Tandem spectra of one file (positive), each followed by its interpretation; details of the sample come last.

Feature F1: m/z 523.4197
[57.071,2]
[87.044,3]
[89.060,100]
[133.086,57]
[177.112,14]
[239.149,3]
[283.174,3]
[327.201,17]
C28H59O8+; most likely C28H58O8 as [M+H]+. No structure assigned. tR 3.2 min.
Fragment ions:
327.201 = C14H31O8+
Chance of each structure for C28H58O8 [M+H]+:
CCCCCCCCCCCCCCOCCOCCOCCOCCOCCOCCOCCO 40%
CCCCCCCCCCCCC(C)OCCOCCOCCOCCOCCOCCOCCO (in silico) 4%
none of these 56%

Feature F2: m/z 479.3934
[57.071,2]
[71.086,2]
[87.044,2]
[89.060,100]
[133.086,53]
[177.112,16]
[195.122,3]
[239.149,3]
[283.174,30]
C26H55O7+; most likely C26H54O7 as [M+H]+. No structure assigned. Likely class: Organooxygen compounds. tR 3.3 min.
Fragment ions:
283.174 = C12H27O7+
Chance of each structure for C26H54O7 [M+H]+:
3,6,9,12,15,18-Hexaoxadotriacontan-1-ol, CCCCCCCCCCCCCCOCCOCCOCCOCCOCCOCCO 29%
CCCCCCCCCCCCC(C)OCCOCCOCCOCCOCCOCCO (in silico) 5%
none of these 66%

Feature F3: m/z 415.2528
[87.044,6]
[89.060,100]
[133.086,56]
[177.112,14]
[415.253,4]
Tentative: Nonaethylene glycol (C18H38O10, [M+H]+), OCCOCCOCCOCCOCCOCCOCCOCCOCCO, or a close isomer. tR 3.3 min.
Fragment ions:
87.044 = C4H7O2+
89.060 = C4H9O2+
415.253 = C18H39O10+ precursor

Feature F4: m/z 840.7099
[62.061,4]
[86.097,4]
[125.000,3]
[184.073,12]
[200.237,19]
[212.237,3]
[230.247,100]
Not annotated. tR 3.3 min.

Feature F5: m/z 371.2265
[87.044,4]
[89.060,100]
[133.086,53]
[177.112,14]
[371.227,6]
Composition C16H35O9+; not identified further. Likely class: Organooxygen compounds. Possibly formed in the source. tR 3.3 min.
Fragment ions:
87.044 = C4H7O2+
89.060 = C4H9O2+
371.227 = C16H35O9+ precursor

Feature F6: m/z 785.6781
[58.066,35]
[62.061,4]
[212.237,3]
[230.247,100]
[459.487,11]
No confident match or formula. tR 3.3 min.

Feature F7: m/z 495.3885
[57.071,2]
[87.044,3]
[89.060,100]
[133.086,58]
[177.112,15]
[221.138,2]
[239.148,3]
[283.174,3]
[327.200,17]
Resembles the [M+H]+ spectrum of Laureth-5 (CCCCCCCCCCCCOCCOCCOCCOCCOCCO, m/z 407.3367); the precursor differs by +C4H8O2. Formula C26H54O8, [M+H]+. Treat the relationship as a lead only. tR 3.3 min.
Fragment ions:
57.071 = C4H9+
89.060 = C4H9O2+
221.138 = C10H21O5+
239.148 = C10H23O6+
327.200 = C14H31O8+

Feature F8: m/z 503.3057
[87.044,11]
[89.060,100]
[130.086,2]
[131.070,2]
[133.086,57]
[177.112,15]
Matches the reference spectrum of undecaethylene glycol. Formula C22H46O12, ion [M+H]+, structure OCCOCCOCCOCCOCCOCCOCCOCCOCCOCCOCCO. tR 3.4 min.
Fragment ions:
87.044 = C4H7O2+
89.060 = C4H9O2+ from *CCOCCO
131.070 = C6H11O3+

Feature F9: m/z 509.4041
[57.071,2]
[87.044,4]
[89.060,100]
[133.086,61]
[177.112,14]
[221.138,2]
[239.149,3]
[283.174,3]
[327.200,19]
C27H57O8+; most likely C27H56O8 as [M+H]+. No structure assigned. Likely class: Organooxygen compounds. tR 3.4 min.
Fragment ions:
87.044 = C4H7O2+
327.200 = C14H31O8+
Chance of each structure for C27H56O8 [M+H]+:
CCCCCCCCCCCCCOCCOCCOCCOCCOCCOCCOCCO 17%
CCCCCCCCCCCC(C)OCCOCCOCCOCCOCCOCCOCCO (in silico) 8%
CC(C)CCCCCCCCCCOCCOCCOCCOCCOCCOCCOCCO 4%
none of these 71%

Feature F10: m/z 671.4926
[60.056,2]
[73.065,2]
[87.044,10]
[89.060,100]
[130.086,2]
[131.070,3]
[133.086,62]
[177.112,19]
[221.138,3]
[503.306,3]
Composition C34H71O12+; not identified further. Likely class: Organooxygen compounds. tR 3.4 min.
Fragment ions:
87.044 = C4H7O2+
89.060 = C4H9O2+

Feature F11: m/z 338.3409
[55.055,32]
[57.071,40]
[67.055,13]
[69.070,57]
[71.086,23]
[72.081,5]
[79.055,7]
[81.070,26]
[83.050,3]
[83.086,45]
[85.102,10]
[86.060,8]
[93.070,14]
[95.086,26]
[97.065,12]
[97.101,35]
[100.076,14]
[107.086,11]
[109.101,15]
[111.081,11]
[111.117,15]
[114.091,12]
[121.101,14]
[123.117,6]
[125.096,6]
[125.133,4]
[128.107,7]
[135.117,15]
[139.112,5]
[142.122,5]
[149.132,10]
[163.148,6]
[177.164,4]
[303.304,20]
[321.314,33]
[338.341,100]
C22H43NO, seen as [M+H]+: FA 22:1 amide. Class: fatty acid amide. tR 3.4 min.
Fragment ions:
55.055 = C4H7+
57.071 = C4H9+
67.055 = C5H7+
69.070 = C5H9+
71.086 = C5H11+
79.055 = C6H7+
81.070 = C6H9+
83.086 = C6H11+
85.102 = C6H13+
86.060 = C4H8NO+
93.070 = C7H9+
95.086 = C7H11+
97.065 = C6H9O+
97.101 = C7H13+
100.076 = C5H10NO+
107.086 = C8H11+
109.101 = C8H13+
111.081 = C7H11O+
111.117 = C8H15+
114.091 = C6H12NO+
121.101 = C9H13+
123.117 = C9H15+
125.096 = C8H13O+
125.133 = C9H17+
128.107 = C7H14NO+
135.117 = C10H15+
139.112 = C9H15O+
142.122 = C8H16NO+
149.132 = C11H17+
163.148 = C12H19+
177.164 = C13H21+
303.304 = C22H39+ loss of H2O + NH3
321.314 = C22H41O+ loss of NH3
338.341 = C22H44NO+ precursor

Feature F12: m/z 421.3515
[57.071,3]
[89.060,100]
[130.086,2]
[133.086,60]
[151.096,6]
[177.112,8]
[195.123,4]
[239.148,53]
C23H49O6+; most likely C23H48O6 as [M+H]+. No structure assigned. tR 3.4 min.
Fragment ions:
151.096 = C6H15O4+
195.123 = C8H19O5+
239.148 = C10H23O6+
Chance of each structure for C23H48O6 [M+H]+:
2-[2-[2-[2-(2-tridecoxyethoxy)ethoxy]ethoxy]ethoxy]ethanol, CCCCCCCCCCCCCOCCOCCOCCOCCOCCO 16%
CCCCCCCCCCCC(C)OCCOCCOCCOCCOCCO (in silico) 8%
none of these 76%

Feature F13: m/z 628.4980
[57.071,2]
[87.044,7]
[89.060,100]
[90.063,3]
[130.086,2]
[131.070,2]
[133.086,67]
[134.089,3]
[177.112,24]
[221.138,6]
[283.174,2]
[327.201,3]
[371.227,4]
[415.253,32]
C32H70NO10+; most likely C32H66O10 as [M+NH4]+. No structure assigned. Likely class: Organooxygen compounds. tR 3.4 min.
Fragment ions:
87.044 = C4H7O2+
89.060 = C4H9O2+
221.138 = C10H21O5+
415.253 = C18H39O10+
Chance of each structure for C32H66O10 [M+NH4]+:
CCCCCCCCCCCCCCOCCOCCOCCOCCOCCOCCOCCOCCOCCO 50%
none of these 50%

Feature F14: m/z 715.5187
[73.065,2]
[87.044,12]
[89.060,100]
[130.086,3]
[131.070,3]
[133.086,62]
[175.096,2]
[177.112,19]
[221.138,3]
Composition C36H75O13+; not identified further. Likely class: Organooxygen compounds. tR 3.4 min.
Fragment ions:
87.044 = C4H7O2+
89.060 = C4H9O2+

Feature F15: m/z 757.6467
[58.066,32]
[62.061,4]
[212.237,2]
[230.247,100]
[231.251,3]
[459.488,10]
Unknown. tR 3.4 min.

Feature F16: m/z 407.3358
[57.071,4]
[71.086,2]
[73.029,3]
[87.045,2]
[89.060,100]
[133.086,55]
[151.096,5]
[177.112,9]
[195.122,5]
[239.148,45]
Laureth-5, C22H46O6, [M+H]+, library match (level 2). SMILES C(COCCOCCOCCOCCCCCCCCCCCC)OCCO Chain, branch and double-bond positions are not determined. tR 3.5 min.
Fragment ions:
57.071 = C4H9+
71.086 = C5H11+
151.096 = C6H15O4+
195.122 = C8H19O5+
239.148 = C10H23O6+

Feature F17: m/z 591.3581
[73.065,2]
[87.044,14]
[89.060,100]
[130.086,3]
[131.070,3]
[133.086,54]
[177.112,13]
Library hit: HO-PEG13-OH; C26H54O14; [M+H]+; OCCOCCOCCOCCOCCOCCOCCOCCOCCOCCOCCOCCOCCO. tR 3.5 min.
Fragment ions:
87.044 = C4H7O2+
89.060 = C4H9O2+ from *CCOCCO
131.070 = C6H11O3+

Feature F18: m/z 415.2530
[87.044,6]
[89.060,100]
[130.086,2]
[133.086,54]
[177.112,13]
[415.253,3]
[M+H]+ of C18H38O10. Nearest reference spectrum Nonaethylene glycol, OCCOCCOCCOCCOCCOCCOCCOCCOCCO; the fit is partial, so an isomer is as likely. Belongs to Organic oxygen compounds / Organooxygen compounds. tR 3.5 min.
Fragment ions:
87.044 = C4H7O2+
89.060 = C4H9O2+
415.253 = C18H39O10+ precursor

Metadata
Instrument: q-exactive plus
Study design: Left ventricles from mice chronically infected with Trypanosoma cruzi and from uninfected controls were divided into inner and outer wall sections. The study maps metabolite distribution across the ventricular wall in infected versus control hearts.
Run details: run type: pooled QC
Dataset: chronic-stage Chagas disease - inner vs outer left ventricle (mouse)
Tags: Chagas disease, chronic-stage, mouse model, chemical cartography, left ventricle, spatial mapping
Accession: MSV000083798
